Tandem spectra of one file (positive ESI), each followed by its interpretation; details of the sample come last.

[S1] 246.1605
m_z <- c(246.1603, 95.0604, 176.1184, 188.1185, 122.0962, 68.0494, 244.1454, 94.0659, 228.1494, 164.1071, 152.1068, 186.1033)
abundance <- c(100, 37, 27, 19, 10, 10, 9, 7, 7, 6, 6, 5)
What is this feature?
Tentative composition C14H20N3O+. Retention 453 s.
Peaks: 246.1603 C14H20N3O+ (precursor) | 228.1494 C14H18N3+ loss of H2O | 188.1185 C11H14N3+ loss of C3H6O | 186.1033 C11H12N3+ loss of C3H8O | 176.1184 C10H14N3+ loss of C4H6O | 164.1071 C10H14NO+ loss of C4H6N2 | 152.1068 C9H14NO+ loss of C5H6N2 | 122.0962 C8H12N+ | 95.0604 C5H7N2+ | 94.0659 C6H8N+ | 68.0494 C4H6N+

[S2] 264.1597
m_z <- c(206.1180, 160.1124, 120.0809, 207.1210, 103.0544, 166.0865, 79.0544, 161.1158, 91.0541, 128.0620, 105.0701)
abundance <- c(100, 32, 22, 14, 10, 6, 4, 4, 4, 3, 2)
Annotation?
Composition C15H22NO3+; not identified further. Likely class: Carboxylic acids and derivatives. Retention 453 s.
Peaks: 206.1180 C12H16NO2+ loss of C3H6O | 166.0865 C9H12NO2+ loss of C6H10O | 160.1124 C11H14N+ | 120.0809 C8H10N+ | 103.0544 C8H7+ | 79.0544 C6H7+

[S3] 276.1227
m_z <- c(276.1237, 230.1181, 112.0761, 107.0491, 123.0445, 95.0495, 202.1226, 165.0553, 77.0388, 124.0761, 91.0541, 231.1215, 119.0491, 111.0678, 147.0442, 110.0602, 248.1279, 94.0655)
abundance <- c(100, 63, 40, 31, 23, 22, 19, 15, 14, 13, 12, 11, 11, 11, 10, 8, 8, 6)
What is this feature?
Likely formula C15H17NO4 ([M+H]+, ion C15H18NO4+). Likely class: Carboxylic acids and derivatives. Retention 456 s.
Peaks: 276.1237 C15H18NO4+ (precursor) | 248.1279 C14H18NO3+ loss of CO | 230.1181 C14H16NO2+ loss of CH2O2 | 202.1226 C13H16NO+ loss of C2H2O3 | 165.0553 C9H9O3+ | 147.0442 C9H7O2+ | 124.0761 C7H10NO+ | 123.0445 C7H7O2+ | 119.0491 C8H7O+ | 112.0761 C6H10NO+ | 110.0602 C6H8NO+ | 107.0491 C7H7O+ | 95.0495 C6H7O+ | 94.0655 C6H8N+ | 91.0541 C7H7+ | 77.0388 C6H5+

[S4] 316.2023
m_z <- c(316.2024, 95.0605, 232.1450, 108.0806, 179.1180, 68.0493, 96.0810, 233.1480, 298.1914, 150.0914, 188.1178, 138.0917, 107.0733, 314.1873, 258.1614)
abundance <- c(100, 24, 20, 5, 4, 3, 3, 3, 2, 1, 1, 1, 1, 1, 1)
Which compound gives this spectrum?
Tentative composition C18H26N3O2+. Retention 480 s.
Peaks: 316.2024 C18H26N3O2+ (precursor) | 298.1914 C18H24N3O+ loss of H2O | 232.1450 C13H18N3O+ loss of C5H8O | 188.1178 C11H14N3+ | 179.1180 C10H15N2O+ | 150.0914 C9H12NO+ | 138.0917 C8H12NO+ | 108.0806 C7H10N+ | 96.0810 C6H10N+ | 95.0605 C5H7N2+ | 68.0493 C4H6N+

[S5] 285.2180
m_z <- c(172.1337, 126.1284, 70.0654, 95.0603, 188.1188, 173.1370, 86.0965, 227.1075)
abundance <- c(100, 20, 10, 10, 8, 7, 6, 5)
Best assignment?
Likely formula C15H28N2O3 ([M+H]+, ion C15H29N2O3+). Likely class: Carboxylic acids and derivatives. Retention 519 s.
Peaks: 172.1337 C9H18NO2+ | 126.1284 C8H16N+ | 95.0603 C5H7N2+ | 86.0965 C5H12N+ | 70.0654 C4H8N+

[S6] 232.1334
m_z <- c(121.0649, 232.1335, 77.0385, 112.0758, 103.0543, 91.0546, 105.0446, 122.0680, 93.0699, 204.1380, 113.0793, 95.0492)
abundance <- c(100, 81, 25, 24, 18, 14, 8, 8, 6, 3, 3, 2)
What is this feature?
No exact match. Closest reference: FA 8:2;O amide of tyramine ([M+H-H2O]+ 258.1489), shifted by -26.0157 (-C2H2). That gives C14H18NO2+. Treat the relationship as a lead only. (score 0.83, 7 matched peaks). Retention 520 s.
Peaks: 232.1335 C14H18NO2+ (precursor) | 121.0649 C8H9O+ | 112.0758 C6H10NO+ | 103.0543 C8H7+ | 95.0492 C6H7O+ | 93.0699 C7H9+ | 91.0546 C7H7+ | 77.0385 C6H5+

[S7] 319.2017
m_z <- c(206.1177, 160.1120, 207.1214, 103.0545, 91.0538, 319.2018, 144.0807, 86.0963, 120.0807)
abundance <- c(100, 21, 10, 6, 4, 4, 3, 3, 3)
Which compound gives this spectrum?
Likely formula C18H26N2O3 ([M+H]+, ion C18H27N2O3+). Likely class: Carboxylic acids and derivatives. Retention 547 s.
Structure candidates for C18H26N2O3 [M+H]+, most likely first: CC(C)CC1NC(C)(C)N(C(Cc2ccccc2)C(=O)O)C1=O (in silico): 10% | other: 90%
Peaks: 319.2018 C18H27N2O3+ (precursor) | 206.1177 C12H16NO2+ | 160.1120 C11H14N+ | 103.0545 C8H7+

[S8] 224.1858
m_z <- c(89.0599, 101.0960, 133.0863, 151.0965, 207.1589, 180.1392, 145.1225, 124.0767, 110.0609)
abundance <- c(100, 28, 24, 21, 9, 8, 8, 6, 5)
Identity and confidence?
Best structure, with high confidence: Triethylene glycol monobutyl ether, CCCCOCCOCCOCCO (C10H22O4, [M+NH4]+). Likely class: Organooxygen compounds. Retention 552 s.
Structure candidates for C10H22O4 [M+NH4]+, most likely first: Triethylene glycol monobutyl ether, CCCCOCCOCCOCCO: 94% | other: 6%
Peaks: 207.1589 C10H23O4+ loss of NH3 | 151.0965 C6H15O4+ from *OCCOCCOCCO | 145.1225 C8H17O2+ from *CCOCCOCCCC | 101.0960 C6H13O+ from *CCOCCCC | 89.0599 C4H9O2+ from *CCOCCO

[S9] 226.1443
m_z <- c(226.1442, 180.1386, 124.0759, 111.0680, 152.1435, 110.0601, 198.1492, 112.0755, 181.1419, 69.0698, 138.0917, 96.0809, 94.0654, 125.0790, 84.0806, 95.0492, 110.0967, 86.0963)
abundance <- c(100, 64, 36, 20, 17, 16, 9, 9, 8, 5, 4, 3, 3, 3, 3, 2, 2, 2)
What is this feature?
Likely formula C12H19NO3 ([M+H]+, ion C12H20NO3+). Likely class: Carboxylic acids and derivatives. Retention 561 s.
Peaks: 226.1442 C12H20NO3+ (precursor) | 198.1492 C11H20NO2+ loss of CO | 180.1386 C11H18NO+ loss of CH2O2 | 152.1435 C10H18N+ loss of C2H2O3 | 138.0917 C8H12NO+ loss of C4H8O2 | 124.0759 C7H10NO+ | 112.0755 C6H10NO+ | 110.0601 C6H8NO+ | 96.0809 C6H10N+ | 94.0654 C6H8N+ | 69.0698 C5H9+

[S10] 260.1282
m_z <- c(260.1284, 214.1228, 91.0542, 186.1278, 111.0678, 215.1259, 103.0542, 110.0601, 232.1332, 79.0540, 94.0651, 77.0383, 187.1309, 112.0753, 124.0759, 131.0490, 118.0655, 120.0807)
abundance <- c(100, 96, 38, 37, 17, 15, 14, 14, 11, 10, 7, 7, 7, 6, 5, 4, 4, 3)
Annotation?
Likely formula C15H17NO3 ([M+H]+, ion C15H18NO3+). Likely class: Carboxylic acids and derivatives. Retention 572 s.
Peaks: 260.1284 C15H18NO3+ (precursor) | 232.1332 C14H18NO2+ loss of CO | 214.1228 C14H16NO+ loss of CH2O2 | 186.1278 C13H16N+ loss of C2H2O3 | 124.0759 C7H10NO+ | 112.0753 C6H10NO+ | 110.0601 C6H8NO+ | 103.0542 C8H7+ | 94.0651 C6H8N+ | 91.0542 C7H7+ | 79.0540 C6H7+ | 77.0383 C6H5+

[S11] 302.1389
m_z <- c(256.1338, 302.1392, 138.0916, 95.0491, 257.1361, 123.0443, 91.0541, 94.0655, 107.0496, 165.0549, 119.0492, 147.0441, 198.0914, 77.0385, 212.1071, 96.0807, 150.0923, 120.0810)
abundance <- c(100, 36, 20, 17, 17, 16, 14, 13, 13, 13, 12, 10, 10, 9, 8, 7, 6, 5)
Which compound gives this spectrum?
Likely formula C17H19NO4 ([M+H]+, ion C17H20NO4+). Retention 605 s.
Peaks: 302.1392 C17H20NO4+ (precursor) | 256.1338 C16H18NO2+ loss of CH2O2 | 212.1071 C14H14NO+ loss of C3H6O3 | 198.0914 C13H12NO+ | 165.0549 C9H9O3+ | 150.0923 C9H12NO+ | 147.0441 C9H7O2+ | 138.0916 C8H12NO+ | 123.0443 C7H7O2+ | 120.0810 C8H10N+ | 119.0492 C8H7O+ | 107.0496 C7H7O+ | 96.0807 C6H10N+ | 95.0491 C6H7O+ | 94.0655 C6H8N+ | 91.0541 C7H7+ | 77.0385 C6H5+

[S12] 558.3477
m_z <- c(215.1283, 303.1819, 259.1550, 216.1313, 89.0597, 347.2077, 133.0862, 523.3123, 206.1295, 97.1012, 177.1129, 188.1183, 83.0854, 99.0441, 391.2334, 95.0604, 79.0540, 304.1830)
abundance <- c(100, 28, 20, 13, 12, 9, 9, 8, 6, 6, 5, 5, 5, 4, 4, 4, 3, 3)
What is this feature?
Composition C25H52NO12+; not identified further. Retention 654 s.
Peaks: 523.3123 C25H47O11+ loss of H2O + NH3 | 303.1819 C18H25NO3+• | 259.1550 C13H23O5+ | 215.1283 C11H19O4+ | 177.1129 C8H17O4+ | 133.0862 C6H13O3+ | 99.0441 C5H7O2+ | 97.1012 C7H13+ | 89.0597 C4H9O2+ | 83.0854 C6H11+

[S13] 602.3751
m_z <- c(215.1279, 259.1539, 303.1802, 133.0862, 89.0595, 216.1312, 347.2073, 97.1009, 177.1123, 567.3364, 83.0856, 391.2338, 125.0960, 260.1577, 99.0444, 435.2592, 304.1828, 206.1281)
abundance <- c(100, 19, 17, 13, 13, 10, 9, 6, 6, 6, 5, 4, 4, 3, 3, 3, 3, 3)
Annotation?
Likely formula C27H52O13 ([M+NH4]+, ion C27H56NO13+). Retention 661 s.
Structure candidates for C27H52O13 [M+NH4]+, most likely first: O=C(O)CCCCCCCC(=O)OCCOCCOCCOCCOCCOCCOCCOCCOCCO (in silico): 15% | O=C(CCCCCCCC(=O)OCCOCCOCCOCCOCCO)OCCOCCOCCOCCO (in silico): 7% | other: 78%
Peaks: 567.3364 C27H51O12+ loss of H2O + NH3 | 303.1802 C15H27O6+ | 259.1539 C13H23O5+ | 215.1279 C11H19O4+ | 177.1123 C8H17O4+ | 133.0862 C6H13O3+ | 97.1009 C7H13+ | 89.0595 C4H9O2+ | 83.0856 C6H11+

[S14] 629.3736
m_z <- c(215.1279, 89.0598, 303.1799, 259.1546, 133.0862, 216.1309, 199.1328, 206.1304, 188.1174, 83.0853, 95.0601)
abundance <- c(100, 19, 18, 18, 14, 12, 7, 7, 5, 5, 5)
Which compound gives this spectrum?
Composition C29H57O14+; not identified further. Retention 666 s.
Peaks: 303.1799 C15H27O6+ | 259.1546 C13H23O5+ | 215.1279 C11H19O4+ | 199.1328 C11H19O3+ | 133.0862 C6H13O3+ | 89.0598 C4H9O2+ | 83.0853 C6H11+

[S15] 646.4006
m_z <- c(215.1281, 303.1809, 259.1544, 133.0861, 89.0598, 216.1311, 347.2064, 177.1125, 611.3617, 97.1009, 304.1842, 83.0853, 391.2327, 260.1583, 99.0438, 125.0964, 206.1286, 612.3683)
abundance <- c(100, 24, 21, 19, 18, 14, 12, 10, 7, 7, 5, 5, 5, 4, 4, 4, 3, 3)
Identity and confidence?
Likely formula C29H56O14 ([M+NH4]+, ion C29H60NO14+). Retention 667 s.
Structure candidates for C29H56O14 [M+NH4]+, most likely first: O=C(O)CCCCCCCC(=O)OCCOCCOCCOCCOCCOCCOCCOCCOCCOCCO (in silico): 16% | other: 84%
Peaks: 611.3617 C29H55O13+ loss of H2O + NH3 | 347.2064 C17H31O7+ | 303.1809 C15H27O6+ | 259.1544 C13H23O5+ | 215.1281 C11H19O4+ | 177.1125 C8H17O4+ | 133.0861 C6H13O3+ | 97.1009 C7H13+ | 89.0598 C4H9O2+ | 83.0853 C6H11+

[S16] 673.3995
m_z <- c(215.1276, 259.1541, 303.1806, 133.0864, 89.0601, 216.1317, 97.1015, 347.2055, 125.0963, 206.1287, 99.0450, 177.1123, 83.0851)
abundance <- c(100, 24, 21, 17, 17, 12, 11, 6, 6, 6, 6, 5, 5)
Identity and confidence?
Composition C31H61O15+; not identified further. Retention 672 s.
Peaks: 347.2055 C17H31O7+ | 303.1806 C15H27O6+ | 259.1541 C13H23O5+ | 215.1276 C11H19O4+ | 177.1123 C8H17O4+ | 133.0864 C6H13O3+ | 125.0963 C8H13O+ | 99.0450 C5H7O2+ | 97.1015 C7H13+ | 89.0601 C4H9O2+ | 83.0851 C6H11+

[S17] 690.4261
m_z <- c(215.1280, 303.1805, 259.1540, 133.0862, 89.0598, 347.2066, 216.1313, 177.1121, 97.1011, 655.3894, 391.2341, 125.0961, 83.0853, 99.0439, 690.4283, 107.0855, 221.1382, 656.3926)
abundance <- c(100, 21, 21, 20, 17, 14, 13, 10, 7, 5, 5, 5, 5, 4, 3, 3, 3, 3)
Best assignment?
Likely formula C31H60O15 ([M+NH4]+, ion C31H64NO15+). Retention 673 s.
Structure candidates for C31H60O15 [M+NH4]+, most likely first: O=C(O)CCCCCCCC(=O)OCCOCCOCCOCCOCCOCCOCCOCCOCCOCCOCCO (in silico): 19% | other: 81%
Peaks: 690.4283 C31H64NO15+ (precursor) | 655.3894 C31H59O14+ loss of H2O + NH3 | 347.2066 C17H31O7+ | 303.1805 C15H27O6+ | 259.1540 C13H23O5+ | 215.1280 C11H19O4+ | 177.1121 C8H17O4+ | 133.0862 C6H13O3+ | 125.0961 C8H13O+ | 97.1011 C7H13+ | 89.0598 C4H9O2+ | 83.0853 C6H11+

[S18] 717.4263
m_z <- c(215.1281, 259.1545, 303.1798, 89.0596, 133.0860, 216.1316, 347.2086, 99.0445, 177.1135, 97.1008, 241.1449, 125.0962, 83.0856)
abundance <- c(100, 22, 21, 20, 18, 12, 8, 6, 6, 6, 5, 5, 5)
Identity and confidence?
Composition C33H65O16+; not identified further. Retention 678 s.
Peaks: 303.1798 C15H27O6+ | 259.1545 C13H23O5+ | 215.1281 C11H19O4+ | 133.0860 C6H13O3+ | 125.0962 C8H13O+ | 99.0445 C5H7O2+ | 97.1008 C7H13+ | 89.0596 C4H9O2+ | 83.0856 C6H11+

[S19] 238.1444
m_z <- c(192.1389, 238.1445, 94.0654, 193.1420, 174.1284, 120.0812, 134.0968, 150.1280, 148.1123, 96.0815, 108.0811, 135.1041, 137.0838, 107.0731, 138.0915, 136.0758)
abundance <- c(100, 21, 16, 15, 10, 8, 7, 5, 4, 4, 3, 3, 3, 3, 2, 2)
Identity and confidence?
Likely formula C13H19NO3 ([M+H]+, ion C13H20NO3+). Retention 683 s.
Peaks: 238.1445 C13H20NO3+ (precursor) | 192.1389 C12H18NO+ loss of CH2O2 | 174.1284 C12H16N+ loss of CH2O2 + H2O | 150.1280 C10H16N+ loss of C3H4O3 | 148.1123 C10H14N+ loss of C3H6O3 | 134.0968 C9H12N+ | 120.0812 C8H10N+ | 94.0654 C6H8N+

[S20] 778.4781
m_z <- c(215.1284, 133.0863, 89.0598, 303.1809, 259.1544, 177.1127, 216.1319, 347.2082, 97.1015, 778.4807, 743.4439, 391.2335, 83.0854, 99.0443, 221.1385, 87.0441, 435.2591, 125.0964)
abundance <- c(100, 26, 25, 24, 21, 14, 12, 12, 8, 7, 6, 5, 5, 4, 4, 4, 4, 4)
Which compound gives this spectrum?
Likely formula C35H68O17 ([M+NH4]+, ion C35H72NO17+). Retention 684 s.
Structure candidates for C35H68O17 [M+NH4]+, most likely first: O=C(O)CCCCCCCC(=O)OCCOCCOCCOCCOCCOCCOCCOCCOCCOCCOCCOCCOCCO (in silico): 22% | other: 78%
Peaks: 778.4807 C35H72NO17+ (precursor) | 743.4439 C35H67O16+ loss of H2O + NH3 | 391.2335 C19H35O8+ | 347.2082 C20H29NO4+• | 303.1809 C15H27O6+ | 259.1544 C13H23O5+ | 221.1385 C10H21O5+ | 215.1284 C11H19O4+ | 177.1127 C8H17O4+ | 133.0863 C6H13O3+ | 99.0443 C5H7O2+ | 97.1015 C7H13+ | 89.0598 C4H9O2+ | 87.0441 C4H7O2+ | 83.0854 C6H11+

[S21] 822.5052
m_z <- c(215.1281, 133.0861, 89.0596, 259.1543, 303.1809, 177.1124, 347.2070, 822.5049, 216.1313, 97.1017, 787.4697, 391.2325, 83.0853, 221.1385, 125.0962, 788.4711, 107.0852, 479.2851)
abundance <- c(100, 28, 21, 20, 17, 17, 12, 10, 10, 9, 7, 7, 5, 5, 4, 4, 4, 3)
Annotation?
Likely formula C37H72O18 ([M+NH4]+, ion C37H76NO18+). Retention 689 s.
Structure candidates for C37H72O18 [M+NH4]+, most likely first: O=C(O)CCCCCCCC(=O)OCCOCCOCCOCCOCCOCCOCCOCCOCCOCCOCCOCCOCCOCCO (in silico): 17% | other: 83%
Peaks: 822.5049 C37H76NO18+ (precursor) | 787.4697 C37H71O17+ loss of H2O + NH3 | 391.2325 C19H35O8+ | 347.2070 C17H31O7+ | 303.1809 C15H27O6+ | 259.1543 C13H23O5+ | 221.1385 C10H21O5+ | 215.1281 C11H19O4+ | 177.1124 C8H17O4+ | 133.0861 C6H13O3+ | 125.0962 C8H13O+ | 97.1017 C7H13+ | 89.0596 C4H9O2+ | 83.0853 C6H11+

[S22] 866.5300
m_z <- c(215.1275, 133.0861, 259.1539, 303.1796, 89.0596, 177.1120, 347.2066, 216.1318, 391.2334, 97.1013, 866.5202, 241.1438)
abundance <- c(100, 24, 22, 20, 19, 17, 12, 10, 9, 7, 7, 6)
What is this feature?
Likely formula C39H76O19 ([M+NH4]+, ion C39H80NO19+). Retention 694 s.
Structure candidates for C39H76O19 [M+NH4]+, most likely first: O=C(O)CCCCCCCC(=O)OCCOCCOCCOCCOCCOCCOCCOCCOCCOCCOCCOCCOCCOCCOCCO (in silico): 20% | other: 80%
Peaks: 391.2334 C19H35O8+ | 347.2066 C17H31O7+ | 303.1796 C15H27O6+ | 259.1539 C13H23O5+ | 241.1438 C13H21O4+ | 215.1275 C11H19O4+ | 177.1120 C8H17O4+ | 133.0861 C6H13O3+ | 97.1013 C7H13+ | 89.0596 C4H9O2+

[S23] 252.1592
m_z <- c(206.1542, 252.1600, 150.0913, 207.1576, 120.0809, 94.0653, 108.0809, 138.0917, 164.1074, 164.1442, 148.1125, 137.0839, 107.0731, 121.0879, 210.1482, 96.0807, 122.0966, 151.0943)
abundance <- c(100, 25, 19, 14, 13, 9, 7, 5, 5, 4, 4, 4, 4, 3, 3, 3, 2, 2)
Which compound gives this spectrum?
Likely formula C14H21NO3 ([M+H]+, ion C14H22NO3+). Retention 729 s.
Peaks: 252.1600 C14H22NO3+ (precursor) | 206.1542 C13H20NO+ loss of CH2O2 | 164.1442 C11H18N+ loss of C3H4O3 | 164.1074 C10H14NO+ loss of C4H8O2 | 150.0913 C9H12NO+ | 148.1125 C10H14N+ | 138.0917 C8H12NO+ | 120.0809 C8H10N+ | 108.0809 C7H10N+ | 94.0653 C6H8N+

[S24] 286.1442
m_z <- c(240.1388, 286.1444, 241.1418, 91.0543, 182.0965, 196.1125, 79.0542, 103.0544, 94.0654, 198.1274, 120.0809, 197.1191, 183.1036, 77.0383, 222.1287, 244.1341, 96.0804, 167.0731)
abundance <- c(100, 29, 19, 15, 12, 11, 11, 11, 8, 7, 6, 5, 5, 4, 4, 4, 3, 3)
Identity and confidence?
Likely formula C17H19NO3 ([M+H]+, ion C17H20NO3+). Likely class: Phenylpropanoic acids. Retention 740 s.
Peaks: 286.1444 C17H20NO3+ (precursor) | 240.1388 C16H18NO+ loss of CH2O2 | 198.1274 C14H16N+ loss of C3H4O3 | 196.1125 C14H14N+ loss of C3H6O3 | 182.0965 C13H12N+ | 120.0809 C8H10N+ | 103.0544 C8H7+ | 94.0654 C6H8N+ | 91.0543 C7H7+ | 79.0542 C6H7+ | 77.0383 C6H5+

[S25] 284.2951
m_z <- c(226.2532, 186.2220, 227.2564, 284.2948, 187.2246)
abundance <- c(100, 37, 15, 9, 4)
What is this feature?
Likely formula C18H37NO ([M+H]+, ion C18H38NO+). Retention 839 s.
Peaks: 284.2948 C18H38NO+ (precursor) | 226.2532 C15H32N+ loss of C3H6O | 186.2220 C12H28N+ loss of C6H10O

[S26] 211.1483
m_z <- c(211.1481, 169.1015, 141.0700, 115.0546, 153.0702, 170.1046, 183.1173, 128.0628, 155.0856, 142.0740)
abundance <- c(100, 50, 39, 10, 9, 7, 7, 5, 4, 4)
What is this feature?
Composition C16H19+; not identified further. Retention 893 s.
Peaks: 211.1481 C16H19+ (precursor) | 183.1173 C14H15+ loss of C2H4 | 169.1015 C13H13+ loss of C3H6 | 155.0856 C12H11+ loss of C4H8 | 153.0702 C12H9+ loss of C4H10 | 141.0700 C11H9+ loss of C5H10 | 128.0628 C10H8+• | 115.0546 C9H7+ loss of C7H12

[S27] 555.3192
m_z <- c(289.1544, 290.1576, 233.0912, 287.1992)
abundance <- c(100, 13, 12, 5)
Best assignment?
Composition C24H54NaO8P2+; not identified further. Likely class: Organic phosphoric acids and derivatives. Retention 903 s.
Peaks: 289.1544 C12H27NaO4P+ | 233.0912 C8H19NaO4P+

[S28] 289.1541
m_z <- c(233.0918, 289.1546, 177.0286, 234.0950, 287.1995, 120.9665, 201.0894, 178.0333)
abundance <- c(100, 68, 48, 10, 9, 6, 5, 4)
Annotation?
Likely formula C12H27O4P ([M+Na]+, ion C12H27NaO4P+). Likely class: Organic phosphoric acids and derivatives. Retention 906 s.
Structure candidates for C12H27O4P [M+Na]+, most likely first: Triisobutyl phosphate, CC(C)COP(=O)(OCC(C)C)OCC(C)C: 27% | Tributyl phosphate, CCCCOP(=O)(OCCCC)OCCCC: 6% | other: 67%
Peaks: 289.1546 C12H27NaO4P+ (precursor) | 233.0918 C8H19NaO4P+ loss of C4H8 | 177.0286 C4H11NaO4P+

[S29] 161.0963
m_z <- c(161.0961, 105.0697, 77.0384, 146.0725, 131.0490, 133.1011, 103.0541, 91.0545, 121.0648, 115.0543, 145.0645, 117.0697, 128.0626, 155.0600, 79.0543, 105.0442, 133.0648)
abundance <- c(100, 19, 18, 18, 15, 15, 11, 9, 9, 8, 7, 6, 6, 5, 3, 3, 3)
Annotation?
Composition C11H13O+; not identified further. Retention 940 s.
Peaks: 161.0961 C11H13O+ (precursor) | 146.0725 C10H10O+• | 145.0645 C10H9O+ loss of CH4 | 133.1011 C10H13+ loss of CO | 133.0648 C9H9O+ loss of C2H4 | 131.0490 C9H7O+ loss of C2H6 | 128.0626 C10H8+• | 121.0648 C8H9O+ loss of C3H4 | 117.0697 C9H9+ loss of C2H4O | 115.0543 C9H7+ loss of C2H6O | 105.0697 C8H9+ loss of C3H4O | 103.0541 C8H7+ loss of C3H6O | 91.0545 C7H7+ loss of C4H6O | 79.0543 C6H7+ loss of C5H6O | 77.0384 C6H5+ loss of C5H8O

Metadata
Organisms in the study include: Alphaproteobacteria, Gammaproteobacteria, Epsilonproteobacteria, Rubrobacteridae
Acquired on: maXis
This injection: extract: acetone extract of biomass; method: C18 reversed phase, positive ESI, maXis QToF; material: bacterial cells
Title: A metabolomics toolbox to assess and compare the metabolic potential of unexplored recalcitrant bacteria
Keywords: recalcitrant bacteria, marine bacteria, soil bacteria, novel bacteria species
